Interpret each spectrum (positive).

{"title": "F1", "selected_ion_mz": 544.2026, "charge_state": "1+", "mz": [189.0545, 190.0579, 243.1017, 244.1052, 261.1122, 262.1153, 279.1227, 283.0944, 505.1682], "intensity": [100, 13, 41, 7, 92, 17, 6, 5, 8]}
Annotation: Likely formula C24H30O13 ([M+NH4]+, ion C24H34NO13+). Retention time: 4.2 min.
Assigned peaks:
  189.0545 = C11H9O3+
  243.1017 = C15H15O3+
  261.1122 = C15H17O4+
  279.1227 = C15H19O5+

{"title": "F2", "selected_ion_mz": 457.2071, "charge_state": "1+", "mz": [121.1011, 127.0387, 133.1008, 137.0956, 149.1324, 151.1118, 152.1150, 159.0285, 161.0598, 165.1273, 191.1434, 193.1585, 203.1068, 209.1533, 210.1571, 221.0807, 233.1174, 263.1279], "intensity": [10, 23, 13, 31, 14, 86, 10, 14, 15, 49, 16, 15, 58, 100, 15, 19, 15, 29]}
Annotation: Likely formula C22H32O10 ([M+H]+, ion C22H33O10+). Retention time: 4.2 min.
Candidates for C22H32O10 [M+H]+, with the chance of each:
  0.15 CC1=CC(=O)CC(C)(C)C1C=CC(C)OC1OC(COC(=O)CC(=O)O)C(O)C(O)C1O (in silico)
  0.85 other
Assigned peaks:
  121.1011 = C9H13+
  127.0387 = C6H7O3+
  133.1008 = C10H13+
  137.0956 = C9H13O+
  149.1324 = C11H17+
  151.1118 = C10H15O+
  159.0285 = C6H7O5+
  161.0598 = C10H9O2+
  165.1273 = C11H17O+
  191.1434 = C13H19O+
  193.1585 = C13H21O+
  203.1068 = C13H15O2+
  209.1533 = C13H21O2+
  221.0807 = C12H13O4+
  233.1174 = C14H17O3+
  263.1279 = C15H19O4+

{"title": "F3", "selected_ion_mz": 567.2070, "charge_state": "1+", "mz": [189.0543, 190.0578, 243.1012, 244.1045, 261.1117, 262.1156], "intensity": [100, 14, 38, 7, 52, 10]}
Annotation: Composition C27H35O13+; not identified further. Retention time: 4.3 min.
Assigned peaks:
  189.0543 = C11H9O3+
  243.1012 = C15H15O3+
  261.1117 = C15H17O4+

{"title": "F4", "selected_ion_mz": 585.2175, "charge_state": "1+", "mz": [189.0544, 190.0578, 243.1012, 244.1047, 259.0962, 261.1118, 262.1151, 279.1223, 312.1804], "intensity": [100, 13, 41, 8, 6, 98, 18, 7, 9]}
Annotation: Composition C27H37O14+; not identified further. Retention time: 4.3 min.
Assigned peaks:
  189.0544 = C11H9O3+
  243.1012 = C15H15O3+
  259.0962 = C15H15O4+
  261.1118 = C15H17O4+
  279.1223 = C15H19O5+

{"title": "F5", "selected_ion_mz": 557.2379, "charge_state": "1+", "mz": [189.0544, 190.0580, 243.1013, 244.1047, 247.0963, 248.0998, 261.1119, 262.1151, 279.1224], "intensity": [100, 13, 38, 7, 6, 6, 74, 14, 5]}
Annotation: Composition C30H37O10+; not identified further. Likely class: Coumarins and derivatives. Retention time: 4.3 min.
Assigned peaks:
  189.0544 = C11H9O3+
  243.1013 = C15H15O3+
  247.0963 = C14H15O4+
  261.1119 = C15H17O4+
  279.1224 = C15H19O5+

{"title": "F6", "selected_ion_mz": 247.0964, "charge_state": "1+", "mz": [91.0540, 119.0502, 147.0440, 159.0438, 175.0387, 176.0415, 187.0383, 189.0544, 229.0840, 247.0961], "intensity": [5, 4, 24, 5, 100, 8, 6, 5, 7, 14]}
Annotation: Neutral formula C14H14O4 ([M+H]+); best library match columbianetin, SMILES O=c1ccc2ccc3c(c2o1)CC(C(C)(C)O)O3. Retention time: 4.3 min.
Assigned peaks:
  91.0540 = C7H7+ benzyl/tropylium
  147.0440 = C9H7O2+
  159.0438 = C10H7O2+ (loss of C4H8O2)
  175.0387 = C10H7O3+ (loss of C4H8O)
  187.0383 = C11H7O3+ (loss of C3H8O)
  189.0544 = C11H9O3+ (loss of C3H6O)
  247.0961 = C14H15O4+ precursor

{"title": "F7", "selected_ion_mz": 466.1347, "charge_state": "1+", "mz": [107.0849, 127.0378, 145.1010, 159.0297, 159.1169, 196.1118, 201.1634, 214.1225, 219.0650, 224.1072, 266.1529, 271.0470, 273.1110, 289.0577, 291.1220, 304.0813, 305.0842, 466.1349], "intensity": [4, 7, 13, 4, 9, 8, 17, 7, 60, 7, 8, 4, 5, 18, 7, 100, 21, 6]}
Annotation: Likely formula C21H23NO11 ([M+H]+, ion C21H24NO11+). Retention time: 4.4 min.
Assigned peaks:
  107.0849 = C8H11+
  127.0378 = C6H7O3+
  145.1010 = C11H13+
  159.1169 = C12H15+
  196.1118 = C14H14N+
  201.1634 = C15H21+
  214.1225 = C14H16NO+
  219.0650 = C12H11O4+
  224.1072 = C15H14NO+
  266.1529 = C18H20NO+
  273.1110 = C16H17O4+
  289.0577 = C14H11NO6+•
  291.1220 = C16H19O5+
  304.0813 = C15H14NO6+
  466.1349 = C21H24NO11+ precursor

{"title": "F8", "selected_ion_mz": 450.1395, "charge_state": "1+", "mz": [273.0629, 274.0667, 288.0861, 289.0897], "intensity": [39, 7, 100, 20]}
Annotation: Likely formula C21H23NO10 ([M+H]+, ion C21H24NO10+). Retention time: 4.4 min.
Assigned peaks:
  273.0629 = C14H11NO5+•
  288.0861 = C15H14NO5+

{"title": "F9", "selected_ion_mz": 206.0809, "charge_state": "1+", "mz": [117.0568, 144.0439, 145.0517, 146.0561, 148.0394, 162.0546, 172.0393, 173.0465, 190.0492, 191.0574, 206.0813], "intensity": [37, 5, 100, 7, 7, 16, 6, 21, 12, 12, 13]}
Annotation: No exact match. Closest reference: 3-ethyl-6-hydroxyphthalide, CCC1OC(=O)c2cc(O)ccc21 ([M+CH3CN+H]+ 220.0968), shifted by -14.0157 (-CH2). Likely C9H8O3, observed as [M+CH3CN+H]+. Probably one CH2 fewer (demethylated form or lower homolog); the site is not known. The link is tentative. Retention time: 4.4 min.
Assigned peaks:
  117.0568 = C8H7N+•
  144.0439 = C9H6NO+ (loss of C2H6O2)
  145.0517 = C9H7NO+•
  148.0394 = C8H6NO2+ (loss of C3H6O)
  162.0546 = C9H8NO2+ (loss of C2H4O)
  172.0393 = C10H6NO2+ (loss of CH6O)
  173.0465 = C10H7NO2+•
  190.0492 = C10H8NO3+ (loss of CH4)
  191.0574 = C10H9NO3+•
  206.0813 = C11H12NO3+ precursor

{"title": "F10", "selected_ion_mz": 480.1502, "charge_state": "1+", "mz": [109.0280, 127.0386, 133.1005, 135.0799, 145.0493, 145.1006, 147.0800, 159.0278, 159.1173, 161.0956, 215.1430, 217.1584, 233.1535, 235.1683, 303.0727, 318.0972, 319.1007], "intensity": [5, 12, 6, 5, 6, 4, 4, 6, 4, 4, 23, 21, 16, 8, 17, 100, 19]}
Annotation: Likely formula C22H25NO11 ([M+H]+, ion C22H26NO11+). Retention time: 4.4 min.
Assigned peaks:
  109.0280 = C6H5O2+
  127.0386 = C6H7O3+
  133.1005 = C10H13+
  135.0799 = C9H11O+
  145.0493 = C6H9O4+
  145.1006 = C11H13+
  147.0800 = C10H11O+
  159.0278 = C6H7O5+
  159.1173 = C12H15+
  161.0956 = C11H13O+
  215.1430 = C15H19O+
  217.1584 = C15H21O+
  233.1535 = C15H21O2+
  303.0727 = C15H13NO6+•
  318.0972 = C16H16NO6+

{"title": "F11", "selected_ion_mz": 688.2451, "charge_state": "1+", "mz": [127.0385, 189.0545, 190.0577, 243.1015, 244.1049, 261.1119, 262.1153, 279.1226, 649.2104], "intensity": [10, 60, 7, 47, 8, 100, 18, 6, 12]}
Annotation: Likely formula C30H38O17 ([M+NH4]+, ion C30H42NO17+). Retention time: 4.4 min.
Assigned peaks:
  127.0385 = C6H7O3+
  189.0545 = C11H9O3+
  243.1015 = C15H15O3+
  261.1119 = C15H17O4+
  279.1226 = C15H19O5+

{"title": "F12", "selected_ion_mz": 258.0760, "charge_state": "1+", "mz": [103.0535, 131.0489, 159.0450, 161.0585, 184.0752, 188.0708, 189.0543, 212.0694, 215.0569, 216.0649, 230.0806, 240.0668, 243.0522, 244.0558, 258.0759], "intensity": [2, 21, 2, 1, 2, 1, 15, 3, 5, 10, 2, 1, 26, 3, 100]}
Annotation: Likely formula C14H11NO4 ([M+H]+, ion C14H12NO4+). Retention time: 4.4 min.
Assigned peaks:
  103.0535 = C8H7+
  131.0489 = C9H7O+
  161.0585 = C10H9O2+ (loss of C4H3NO2)
  184.0752 = C12H10NO+ (loss of C2H2O3)
  188.0708 = C11H10NO2+ (loss of C3H2O2)
  189.0543 = C11H9O3+ (loss of C3H3NO)
  212.0694 = C13H10NO2+ (loss of CH2O2)
  215.0569 = C12H9NO3+•
  216.0649 = C12H10NO3+ (loss of C2H2O)
  230.0806 = C13H12NO3+ (loss of CO)
  243.0522 = C13H9NO4+•
  258.0759 = C14H12NO4+ precursor

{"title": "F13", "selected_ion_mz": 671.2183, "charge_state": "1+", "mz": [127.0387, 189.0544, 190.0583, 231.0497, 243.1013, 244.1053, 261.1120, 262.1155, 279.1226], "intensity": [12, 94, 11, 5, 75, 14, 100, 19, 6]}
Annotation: Likely formula C30H38O17 ([M+H]+, ion C30H39O17+). Retention time: 4.4 min.
Assigned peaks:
  127.0387 = C6H7O3+
  189.0544 = C11H9O3+
  231.0497 = C9H11O7+
  243.1013 = C15H15O3+
  261.1120 = C15H17O4+
  279.1226 = C15H19O5+

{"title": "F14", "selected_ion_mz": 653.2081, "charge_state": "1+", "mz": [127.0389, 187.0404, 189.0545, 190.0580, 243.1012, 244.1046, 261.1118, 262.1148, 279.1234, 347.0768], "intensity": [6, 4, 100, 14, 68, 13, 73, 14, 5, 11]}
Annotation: Composition C30H37O16+; not identified further. Retention time: 4.5 min.
Assigned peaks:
  127.0389 = C6H7O3+
  189.0545 = C11H9O3+
  243.1012 = C15H15O3+
  261.1118 = C15H17O4+
  347.0768 = C17H15O8+

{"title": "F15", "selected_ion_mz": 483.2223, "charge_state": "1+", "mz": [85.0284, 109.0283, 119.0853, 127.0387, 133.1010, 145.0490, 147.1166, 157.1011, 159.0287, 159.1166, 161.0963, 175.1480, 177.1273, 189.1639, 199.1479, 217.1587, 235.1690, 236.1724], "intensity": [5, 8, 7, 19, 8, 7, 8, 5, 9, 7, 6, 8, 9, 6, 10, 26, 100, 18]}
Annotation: Composition C24H35O10+; not identified further. Retention time: 4.5 min.
Assigned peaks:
  85.0284 = C4H5O2+
  109.0283 = C6H5O2+
  119.0853 = C9H11+
  127.0387 = C6H7O3+
  133.1010 = C10H13+
  145.0490 = C6H9O4+
  147.1166 = C11H15+
  157.1011 = C12H13+
  159.0287 = C6H7O5+
  159.1166 = C12H15+
  161.0963 = C11H13O+
  175.1480 = C13H19+
  177.1273 = C12H17O+
  189.1639 = C14H21+
  199.1479 = C15H19+
  217.1587 = C15H21O+
  235.1690 = C15H23O2+

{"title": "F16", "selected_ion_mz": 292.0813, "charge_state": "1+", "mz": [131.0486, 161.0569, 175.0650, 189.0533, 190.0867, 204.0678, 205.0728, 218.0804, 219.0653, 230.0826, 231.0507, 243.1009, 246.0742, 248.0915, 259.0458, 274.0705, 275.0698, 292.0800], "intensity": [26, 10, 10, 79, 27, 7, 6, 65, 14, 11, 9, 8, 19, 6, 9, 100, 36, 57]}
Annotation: Composition C14H14NO6+; not identified further. Retention time: 4.5 min.
Assigned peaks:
  131.0486 = C9H7O+
  190.0867 = C11H12NO2+
  218.0804 = C12H12NO3+ (loss of C2H2O3)
  219.0653 = C12H11O4+ (loss of C2H3NO2)
  248.0915 = C13H14NO4+ (loss of CO2)
  274.0705 = C14H12NO5+ (loss of H2O)
  292.0800 = C14H14NO6+ precursor

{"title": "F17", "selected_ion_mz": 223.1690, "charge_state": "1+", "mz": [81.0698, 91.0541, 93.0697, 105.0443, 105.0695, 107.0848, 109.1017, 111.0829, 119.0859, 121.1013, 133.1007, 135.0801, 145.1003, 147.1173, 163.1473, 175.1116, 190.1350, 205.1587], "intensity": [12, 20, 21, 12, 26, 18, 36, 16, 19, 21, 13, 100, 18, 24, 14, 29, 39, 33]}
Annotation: Likely formula C14H22O2 ([M+H]+, ion C14H23O2+). Retention time: 4.5 min.
Assigned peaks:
  81.0698 = C6H9+
  91.0541 = C7H7+
  93.0697 = C7H9+
  105.0695 = C8H9+
  107.0848 = C8H11+
  109.1017 = C8H13+
  119.0859 = C9H11+
  121.1013 = C9H13+
  133.1007 = C10H13+ (loss of C4H10O2)
  135.0801 = C9H11O+ (loss of C5H12O)
  145.1003 = C11H13+ (loss of C3H10O2)
  147.1173 = C11H15+ (loss of C3H8O2)
  163.1473 = C12H19+ (loss of C2H4O2)
  175.1116 = C12H15O+ (loss of C2H8O)
  190.1350 = C13H18O+•
  205.1587 = C14H21O+ (loss of H2O)

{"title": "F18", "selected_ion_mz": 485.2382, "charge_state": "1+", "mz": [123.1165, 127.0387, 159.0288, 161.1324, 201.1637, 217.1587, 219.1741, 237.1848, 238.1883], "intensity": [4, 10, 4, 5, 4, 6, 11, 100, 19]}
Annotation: Composition C24H37O10+; not identified further. Likely class: Prenol lipids. Retention time: 4.6 min.
Assigned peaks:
  123.1165 = C9H15+
  127.0387 = C6H7O3+
  159.0288 = C6H7O5+
  161.1324 = C12H17+
  201.1637 = C15H21+
  217.1587 = C15H21O+
  219.1741 = C15H23O+
  237.1848 = C15H25O2+

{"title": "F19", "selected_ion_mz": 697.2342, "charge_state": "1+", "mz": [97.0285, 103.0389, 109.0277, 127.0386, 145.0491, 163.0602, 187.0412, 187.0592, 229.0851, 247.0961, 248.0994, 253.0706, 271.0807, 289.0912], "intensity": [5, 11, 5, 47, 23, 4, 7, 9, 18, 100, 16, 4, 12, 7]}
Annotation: Likely formula C32H40O17 ([M+H]+, ion C32H41O17+). Retention time: 4.6 min.
Assigned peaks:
  97.0285 = C5H5O2+
  103.0389 = C4H7O3+
  109.0277 = C6H5O2+
  127.0386 = C6H7O3+
  145.0491 = C6H9O4+
  163.0602 = C6H11O5+
  187.0592 = C8H11O5+
  229.0851 = C14H13O3+
  247.0961 = C14H15O4+
  253.0706 = C12H13O6+
  271.0807 = C12H15O7+
  289.0912 = C12H17O8+

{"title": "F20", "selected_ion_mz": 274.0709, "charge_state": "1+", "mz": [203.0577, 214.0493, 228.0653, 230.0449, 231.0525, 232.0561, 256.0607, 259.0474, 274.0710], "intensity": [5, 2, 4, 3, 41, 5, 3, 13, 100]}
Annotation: Likely formula C14H11NO5 ([M+H]+, ion C14H12NO5+). Retention time: 4.6 min.
Assigned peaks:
  203.0577 = C11H9NO3+•
  214.0493 = C12H8NO3+ (loss of C2H4O2)
  228.0653 = C13H10NO3+ (loss of CH2O2)
  230.0449 = C12H8NO4+ (loss of C2H4O)
  231.0525 = C12H9NO4+•
  256.0607 = C14H10NO4+ (loss of H2O)
  259.0474 = C13H9NO5+•
  274.0710 = C14H12NO5+ precursor

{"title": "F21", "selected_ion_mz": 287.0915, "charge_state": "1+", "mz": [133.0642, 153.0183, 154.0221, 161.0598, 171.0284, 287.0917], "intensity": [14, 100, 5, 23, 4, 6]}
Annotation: [M+H]+ of isosakuranetin (C16H14O5); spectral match. c1cc(OC)ccc1C1CC(=O)c2c(O)cc(O)cc2O1. Retention time: 4.6 min.
Assigned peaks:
  133.0642 = C9H9O+
  153.0183 = C7H5O4+
  161.0598 = C10H9O2+
  287.0917 = C16H15O5+ precursor

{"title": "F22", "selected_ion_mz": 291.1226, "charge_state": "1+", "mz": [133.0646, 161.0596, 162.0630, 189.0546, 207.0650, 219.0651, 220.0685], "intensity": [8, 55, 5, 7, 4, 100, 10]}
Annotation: Likely formula C16H18O5 ([M+H]+, ion C16H19O5+). Retention time: 4.6 min.
Candidates, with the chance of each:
  0.10 Isosibiricin, COc1cc(OC)c2ccc(=O)oc2c1CC(=O)C(C)C as [M+H]+
  0.04 Sibiricin, COc1cc(OC)c2ccc(=O)oc2c1CC1OC1(C)C as [M+H]+
  0.03 Isomexoticin, COc1cc(OC)c2ccc(=O)oc2c1CC(O)C(C)(C)O as [M+H-H2O]+
  0.83 other
Assigned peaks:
  133.0646 = C9H9O+
  161.0596 = C10H9O2+
  189.0546 = C11H9O3+
  207.0650 = C11H11O4+ (loss of C5H8O)
  219.0651 = C12H11O4+ (loss of C4H8O)

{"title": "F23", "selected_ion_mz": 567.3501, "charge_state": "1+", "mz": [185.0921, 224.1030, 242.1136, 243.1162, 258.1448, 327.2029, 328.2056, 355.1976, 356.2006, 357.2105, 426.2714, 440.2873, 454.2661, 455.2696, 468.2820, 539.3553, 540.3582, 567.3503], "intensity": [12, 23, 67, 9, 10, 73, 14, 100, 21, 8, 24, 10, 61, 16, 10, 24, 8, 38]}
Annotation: Likely formula C27H46N6O7 ([M+H]+, ion C27H47N6O7+). Retention time: 4.7 min.
Candidates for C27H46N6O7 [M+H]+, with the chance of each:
  0.09 Cyclo(glycylleucylvalylleucylprolylseryl), CC(C)CC1N=C(O)C(C(C)C)N=C(O)C(CC(C)C)N=C(O)CN=C(O)C(CO)N=C(O)C2CCCN2C1=O
  0.06 CCC(C)C1NC(=O)CNC(=O)C(CO)NC(=O)C2CCCN2C(=O)C(C(C)CC)NC(=O)C(C(C)C)NC1=O (in silico)
  0.85 other
Assigned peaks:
  185.0921 = C8H13N2O3+
  224.1030 = C10H14N3O3+
  242.1136 = C10H16N3O4+
  258.1448 = C11H20N3O4+
  327.2029 = C15H27N4O4+
  355.1976 = C16H27N4O5+
  426.2714 = C20H36N5O5+
  454.2661 = C21H36N5O6+
  468.2820 = C22H38N5O6+ (loss of C5H9NO)
  539.3553 = C26H47N6O6+ (loss of CO)
  567.3503 = C27H47N6O7+ precursor

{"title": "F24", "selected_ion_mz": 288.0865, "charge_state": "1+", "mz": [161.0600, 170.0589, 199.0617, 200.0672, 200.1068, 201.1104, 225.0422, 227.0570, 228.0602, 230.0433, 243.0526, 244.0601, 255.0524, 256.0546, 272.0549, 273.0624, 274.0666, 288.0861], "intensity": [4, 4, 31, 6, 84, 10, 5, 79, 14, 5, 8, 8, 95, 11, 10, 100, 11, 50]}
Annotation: Level 3: related to the [M+H]+ ion of 2-hydroxy-1,3-dimethoxy-10-methylacridin-9-one, COc1cc2c(c(OC)c1O)c(=O)c1ccccc1n2C, with +O -CH2 (+1.9793 Da). Likely C15H13NO5, observed as [M+H]+. Treat the relationship as a lead only. Retention time: 4.8 min.
Assigned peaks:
  170.0589 = C11H8NO+
  199.0617 = C12H9NO2+•
  227.0570 = C13H9NO3+•
  244.0601 = C13H10NO4+ (loss of C2H4O)
  255.0524 = C14H9NO4+•
  272.0549 = C14H10NO5+ (loss of CH4)
  273.0624 = C14H11NO5+•
  288.0861 = C15H14NO5+ precursor

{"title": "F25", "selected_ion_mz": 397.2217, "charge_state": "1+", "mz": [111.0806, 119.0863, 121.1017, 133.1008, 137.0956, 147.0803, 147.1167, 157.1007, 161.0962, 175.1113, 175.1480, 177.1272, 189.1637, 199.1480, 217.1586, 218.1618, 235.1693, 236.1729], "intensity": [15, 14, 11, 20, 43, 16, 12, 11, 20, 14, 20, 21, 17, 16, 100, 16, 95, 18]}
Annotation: Likely formula C21H32O7 ([M+H]+, ion C21H33O7+). Retention time: 4.8 min.
Assigned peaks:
  111.0806 = C7H11O+
  119.0863 = C9H11+
  121.1017 = C9H13+
  133.1008 = C10H13+
  137.0956 = C9H13O+
  147.0803 = C10H11O+
  147.1167 = C11H15+
  157.1007 = C12H13+
  161.0962 = C11H13O+
  175.1113 = C12H15O+
  175.1480 = C13H19+
  177.1272 = C12H17O+
  189.1637 = C14H21+
  199.1480 = C15H19+
  217.1586 = C15H21O+
  235.1693 = C15H23O2+

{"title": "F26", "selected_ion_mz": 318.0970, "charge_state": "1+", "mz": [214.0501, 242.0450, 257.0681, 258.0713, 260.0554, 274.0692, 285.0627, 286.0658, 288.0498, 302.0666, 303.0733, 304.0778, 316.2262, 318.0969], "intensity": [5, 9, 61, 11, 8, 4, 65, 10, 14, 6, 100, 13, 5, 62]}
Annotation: Likely formula C16H15NO6 ([M+H]+, ion C16H16NO6+). Retention time: 4.8 min.
Assigned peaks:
  214.0501 = C12H8NO3+
  242.0450 = C13H8NO4+ (loss of C3H8O2)
  257.0681 = C14H11NO4+•
  260.0554 = C13H10NO5+ (loss of C3H6O)
  285.0627 = C15H11NO5+•
  288.0498 = C14H10NO6+ (loss of C2H6)
  302.0666 = C15H12NO6+ (loss of CH4)
  303.0733 = C15H13NO6+•
  318.0969 = C16H16NO6+ precursor

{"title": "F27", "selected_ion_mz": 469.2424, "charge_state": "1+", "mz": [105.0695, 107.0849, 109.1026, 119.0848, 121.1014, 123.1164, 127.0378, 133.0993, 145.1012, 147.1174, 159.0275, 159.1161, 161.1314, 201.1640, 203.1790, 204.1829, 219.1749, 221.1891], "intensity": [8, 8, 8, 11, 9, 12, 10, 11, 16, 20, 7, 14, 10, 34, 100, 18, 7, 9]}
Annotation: Composition C24H37O9+; not identified further. Retention time: 4.9 min.
Assigned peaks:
  105.0695 = C8H9+
  107.0849 = C8H11+
  119.0848 = C9H11+
  121.1014 = C9H13+
  123.1164 = C9H15+
  127.0378 = C6H7O3+
  145.1012 = C11H13+
  147.1174 = C11H15+
  159.1161 = C12H15+
  161.1314 = C12H17+
  201.1640 = C15H21+
  203.1790 = C15H23+
  219.1749 = C15H23O+
  221.1891 = C15H25O+

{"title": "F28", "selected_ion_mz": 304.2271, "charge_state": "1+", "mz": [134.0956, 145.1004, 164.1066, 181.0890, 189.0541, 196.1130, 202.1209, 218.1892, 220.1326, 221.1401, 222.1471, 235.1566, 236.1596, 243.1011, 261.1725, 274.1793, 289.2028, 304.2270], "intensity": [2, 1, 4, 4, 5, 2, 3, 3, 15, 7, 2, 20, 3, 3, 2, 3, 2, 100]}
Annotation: Composition C19H30NO2+; not identified further. Retention time: 4.9 min.
Assigned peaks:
  134.0956 = C9H12N+
  145.1004 = C11H13+
  164.1066 = C10H14NO+
  218.1892 = C15H24N+ (loss of C4H6O2)
  220.1326 = C13H18NO2+ (loss of C6H12)
  235.1566 = C14H21NO2+•
  261.1725 = C16H23NO2+•
  274.1793 = C17H24NO2+ (loss of C2H6)
  289.2028 = C18H27NO2+•
  304.2270 = C19H30NO2+ precursor

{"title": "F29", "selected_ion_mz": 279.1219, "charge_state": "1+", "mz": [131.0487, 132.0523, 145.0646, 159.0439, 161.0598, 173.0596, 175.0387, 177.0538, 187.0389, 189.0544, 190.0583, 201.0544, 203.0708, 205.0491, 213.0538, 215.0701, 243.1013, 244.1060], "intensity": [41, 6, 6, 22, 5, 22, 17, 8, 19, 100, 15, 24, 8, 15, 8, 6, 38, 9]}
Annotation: Likely formula C15H18O5 ([M+H]+, ion C15H19O5+). Retention time: 5.0 min.
Assigned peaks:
  131.0487 = C9H7O+
  145.0646 = C10H9O+
  159.0439 = C10H7O2+
  161.0598 = C10H9O2+
  173.0596 = C11H9O2+
  175.0387 = C10H7O3+
  177.0538 = C10H9O3+
  189.0544 = C11H9O3+ (loss of C4H10O2)
  201.0544 = C12H9O3+ (loss of C3H10O2)
  203.0708 = C12H11O3+ (loss of C3H8O2)
  205.0491 = C11H9O4+ (loss of C4H10O)
  213.0538 = C13H9O3+ (loss of C2H10O2)
  215.0701 = C13H11O3+ (loss of C2H8O2)
  243.1013 = C15H15O3+ (loss of 2 H2O)

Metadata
Source given for the study: food metagenome
Acquired on: maXis
Study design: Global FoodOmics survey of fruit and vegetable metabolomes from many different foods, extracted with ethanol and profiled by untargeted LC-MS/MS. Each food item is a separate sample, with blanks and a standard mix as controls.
This injection: extract: ethanol; method: dilution 1x
Project: GFOP - Food - Plate16 fruit/veg
Tags: Global FoodOmics, GFOP, food, fruit, vegetable, metabolome
Repository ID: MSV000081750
